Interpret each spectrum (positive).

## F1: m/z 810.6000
[(81.034, 11),(86.098, 69) = C5H12N+,(125.001, 64) = C2H6O4P+,(139.106, 11),(147.943, 18),(184.074, 999) = C5H15NO4P+,(185.078, 107),(229.922, 11),(296.129, 11),(337.947, 10),(439.247, 17),(524.373, 12),(526.077, 14),(526.314, 12),(538.672, 11),(551.368, 13),(561.968, 11),(647.494, 11),(651.390, 14),(790.571, 13),(791.558, 18),(802.341, 10),(806.576, 18),(808.574, 42),(810.601, 270) = C46H85NO8P+ precursor]
Identity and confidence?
Fragments are those of a phosphatidylcholine. Mass fits PC 38:4, C46H84NO8P, as [M+H]+. Observed at 589 s.

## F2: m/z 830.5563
[(86.098, 61) = C5H12N+,(87.098, 63),(97.100, 58),(98.073, 74),(125.005, 83),(146.982, 56),(152.972, 71),(155.033, 58),(162.946, 56),(184.074, 999) = C5H15NO4P+,(185.074, 69),(195.022, 60) = C9H8O3P+,(207.135, 60),(228.134, 76),(295.150, 56) = C23H19+,(331.091, 55),(336.961, 71),(411.132, 61),(415.270, 56) = C22H39O7+,(506.350, 74) = C29H48NO6+,(517.345, 56),(575.511, 326),(576.514, 78),(632.151, 79),(645.482, 65),(647.474, 89),(647.510, 81),(648.482, 88) = C38H67NO5P+ (loss of C6H14O6),(650.522, 99),(711.366, 79),(756.544, 73),(772.488, 79),(792.994, 76),(799.733, 86),(808.028, 56),(827.573, 101)]
Which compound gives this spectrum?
Composition C44H81NO11P+; not identified further. Likely class: Glycerophospholipids. Confidence 0.98. Observed at 584 s.

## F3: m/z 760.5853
[(87.101, 13),(125.002, 53),(184.074, 999) = C5H15NO4P+,(185.078, 54),(186.080, 16),(758.567, 63),(760.583, 190) = C42H83NO8P+ precursor]
Which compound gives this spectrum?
Level 3: PC 34:1 | C42H82NO8P | [M+H]+. Only the total of carbons and double bonds is known. Observed at 584 s.

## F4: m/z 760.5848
[(86.097, 26),(125.001, 55) = C2H6O4P+,(166.066, 10),(184.074, 999) = C5H15NO4P+,(185.076, 53),(758.569, 27),(760.583, 337) = C42H83NO8P+ precursor]
What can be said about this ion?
Fragments are those of a phosphatidylcholine. Mass fits PC 34:1, C42H82NO8P, as [M+H]+. Observed at 613 s.

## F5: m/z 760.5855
[(86.098, 23),(125.001, 54) = C2H6O4P+,(166.063, 11),(184.074, 999) = C5H15NO4P+,(185.078, 69),(758.571, 34),(760.584, 326) = C42H83NO8P+ precursor]
Which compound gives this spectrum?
Fragments are those of a phosphatidylcholine. Mass fits PC 34:1, C42H82NO8P, as [M+H]+. Only the total of carbons and double bonds is known. Observed at 612 s.

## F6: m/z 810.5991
[(86.098, 35),(115.041, 10),(125.000, 33),(126.005, 15),(166.060, 16),(172.894, 11),(184.074, 999) = C5H15NO4P+,(185.078, 48),(186.076, 21),(193.086, 10),(195.067, 11),(310.283, 11),(341.302, 14),(350.132, 11),(359.024, 13),(369.206, 10),(464.228, 15),(496.336, 10),(496.383, 11),(650.440, 13),(671.494, 10),(724.994, 13),(732.351, 12),(778.639, 11),(790.552, 19),(791.563, 14),(806.568, 11),(807.576, 13),(808.575, 95),(810.597, 175) = C46H85NO8P+ precursor]
Identity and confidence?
Fragments are those of a phosphatidylcholine. Mass fits PC 38:4, C46H84NO8P, as [M+H]+. Only the total of carbons and double bonds is known. Observed at 588 s.

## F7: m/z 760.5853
[(86.097, 25),(125.000, 59) = C2H6O4P+,(184.074, 999) = C5H15NO4P+,(185.078, 57),(758.570, 54),(760.584, 414) = C42H83NO8P+ precursor]
Identity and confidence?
[M+H]+ of PC 34:1, C42H82NO8P (rule-based lipid annotation). Only the total of carbons and double bonds is known. Observed at 610 s.

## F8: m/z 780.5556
[(107.002, 42),(124.048, 48),(124.999, 74),(148.962, 44),(166.070, 52),(184.073, 999) = C5H15NO4P+,(185.079, 89),(203.141, 44),(216.959, 44),(225.933, 47),(235.981, 50),(277.220, 40),(287.134, 45),(297.919, 42),(300.189, 45),(321.210, 43),(328.869, 44),(331.005, 41),(332.947, 41),(337.255, 51) = C24H33O+,(402.880, 40),(409.207, 39),(420.253, 47) = C20H39NO6P+,(431.313, 41),(434.042, 56),(468.192, 41),(522.897, 42),(577.510, 49),(599.224, 47),(630.387, 45),(644.653, 56),(649.632, 48),(691.473, 41) = C40H68O7P+ (loss of C4H11NO),(693.984, 117),(736.023, 51),(777.478, 42)]
Annotation?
Fragments are those of a phosphatidylcholine. Mass fits PC 36:5, C44H78NO8P, as [M+H]+. Observed at 581 s.

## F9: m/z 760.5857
[(86.098, 35),(125.002, 45),(184.075, 999) = C5H15NO4P+,(185.077, 71),(186.080, 14),(758.572, 82),(760.586, 256) = C42H83NO8P+ precursor]
Annotation?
[M+H]+ of PC 34:1, C42H82NO8P (rule-based lipid annotation). Only the total of carbons and double bonds is known. Observed at 585 s.

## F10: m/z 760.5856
[(86.098, 21),(104.109, 11),(125.001, 101) = C2H6O4P+,(184.074, 999) = C5H15NO4P+,(185.077, 60),(758.574, 47),(760.583, 454) = C42H83NO8P+ precursor]
Which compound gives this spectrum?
Fragments are those of a phosphatidylcholine. Mass fits PC 34:1, C42H82NO8P, as [M+H]+. Only the total of carbons and double bonds is known. Observed at 611 s.

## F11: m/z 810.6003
[(86.098, 28),(125.001, 52) = C2H6O4P+,(166.063, 17),(184.074, 999) = C5H15NO4P+,(185.080, 55),(623.517, 10),(806.551, 13),(808.584, 24),(810.599, 178) = C46H85NO8P+ precursor]
What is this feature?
PC 38:4, C46H84NO8P, [M+H]+; phosphatidylcholine by its class-specific fragments. Observed at 612 s.

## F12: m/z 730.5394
[(86.098, 20),(95.087, 31),(116.012, 19),(125.001, 80) = C2H6O4P+,(129.056, 27),(133.086, 31),(147.075, 20),(159.137, 29),(161.014, 24),(183.084, 22),(184.075, 999) = C5H15NO4P+,(185.081, 52),(221.144, 27),(225.081, 19),(246.021, 23),(284.926, 19),(293.141, 18),(312.932, 19),(337.084, 33),(351.237, 24),(366.247, 19),(368.063, 20),(393.291, 19),(398.765, 28),(399.757, 25),(404.482, 19),(471.110, 31),(506.371, 25),(565.263, 23),(589.553, 26),(647.177, 20),(666.927, 26),(668.698, 27),(689.822, 19),(694.188, 19),(730.538, 195) = C40H77NO8P+ precursor]
Best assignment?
phosphatidylcholine; PC 32:2; C40H76NO8P; [M+H]+. Only the total of carbons and double bonds is known. Observed at 598 s.

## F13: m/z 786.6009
[(125.000, 73) = C2H6O4P+,(146.983, 34),(167.109, 13),(181.085, 22),(184.010, 14),(184.074, 999) = C5H15NO4P+,(185.077, 24),(186.079, 31),(233.124, 12),(291.121, 12),(298.983, 12),(300.901, 12),(302.840, 12),(317.003, 14),(335.030, 11),(439.001, 11),(447.252, 10),(456.786, 13),(469.355, 17),(491.872, 12),(504.337, 16),(507.383, 14),(531.332, 15),(576.289, 11),(577.523, 12),(626.299, 13),(643.593, 12),(649.528, 13),(723.393, 11),(736.636, 12),(782.570, 22),(784.435, 12),(784.501, 15),(784.583, 82),(784.858, 12),(786.595, 229) = C44H85NO8P+ precursor]
Annotation?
Composition C44H85NO8P+; not identified further. Likely class: Glycerophospholipids. Confidence 1.00. Observed at 594 s.

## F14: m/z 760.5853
[(86.098, 18),(124.998, 35),(166.066, 23),(184.074, 999) = C5H15NO4P+,(185.081, 47),(758.577, 57),(760.585, 256) = C42H83NO8P+ precursor]
What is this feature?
[M+H]+ of PC 34:1, C42H82NO8P (rule-based lipid annotation). Only the total of carbons and double bonds is known. Observed at 582 s.

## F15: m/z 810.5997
[(86.098, 26),(87.089, 11),(123.081, 12),(125.000, 21),(131.003, 15),(157.065, 11),(159.083, 13),(184.075, 999) = C5H15NO4P+,(185.075, 72),(208.870, 11),(281.062, 12),(297.135, 12),(307.162, 17),(339.159, 10),(348.972, 11),(357.146, 13),(363.136, 13),(406.893, 10),(443.234, 10),(491.716, 12),(549.237, 10),(564.374, 12),(575.499, 10),(586.904, 11),(608.156, 10),(636.251, 11),(668.961, 11),(687.013, 14),(729.971, 11),(734.748, 14),(762.863, 12),(806.537, 13),(806.567, 18),(807.572, 45),(808.572, 63),(810.601, 309) = C46H85NO8P+ precursor]
Identity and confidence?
phosphatidylcholine; PC 38:4; C46H84NO8P; [M+H]+. Observed at 590 s.

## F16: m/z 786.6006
[(86.098, 39),(125.000, 43) = C2H6O4P+,(146.980, 20),(184.074, 999) = C5H15NO4P+,(185.076, 40),(550.251, 11),(782.567, 36),(783.565, 35),(784.572, 31),(786.600, 265) = C44H85NO8P+ precursor]
Annotation?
Fragments are those of a phosphatidylcholine. Mass fits PC 36:2, C44H84NO8P, as [M+H]+. Only the total of carbons and double bonds is known. Observed at 613 s.

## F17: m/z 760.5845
[(86.097, 10),(104.107, 12),(125.001, 39),(184.075, 999) = C5H15NO4P+,(185.076, 47),(186.081, 14),(757.421, 11),(758.571, 128),(760.585, 420) = C42H83NO8P+ precursor]
Best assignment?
phosphatidylcholine; PC 34:1; C42H82NO8P; [M+H]+. Observed at 586 s.

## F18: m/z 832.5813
[(80.056, 28),(81.070, 28),(95.085, 16),(104.107, 21),(109.100, 19),(124.045, 14),(125.002, 102),(139.038, 15),(146.983, 28),(175.146, 15),(184.075, 999) = C5H15NO4P+,(185.076, 125),(205.092, 16),(210.918, 14),(220.179, 15),(263.236, 34),(307.977, 20),(311.146, 26),(329.154, 16),(345.125, 21),(355.072, 28),(379.208, 14),(385.158, 16),(503.349, 26),(504.341, 16),(516.098, 15),(552.334, 16),(575.501, 175),(576.497, 28),(577.197, 16),(597.025, 15),(635.109, 15),(829.498, 26),(830.470, 22),(830.550, 27),(832.580, 102) = C48H83NO8P+ precursor]
Best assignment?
Likely formula C48H82NO8P ([M+H]+, ion C48H83NO8P+). Likely class: Glycerophospholipids. Confidence 0.92. Observed at 611 s.

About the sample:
Source: Mus musculus
Instrument: maXis 4G
Study design: Plasma from portal vein and peripheral blood of germ-free and specific-pathogen-free mice was profiled to see how the gut microbiota shapes circulating metabolites such as bile acids. Each sample was run undiluted and at 10x dilution.
Material: portal vein blood plasma
Setting: specific-pathogen-free
Extract: methanol
Dose: 10x dilution
Dataset: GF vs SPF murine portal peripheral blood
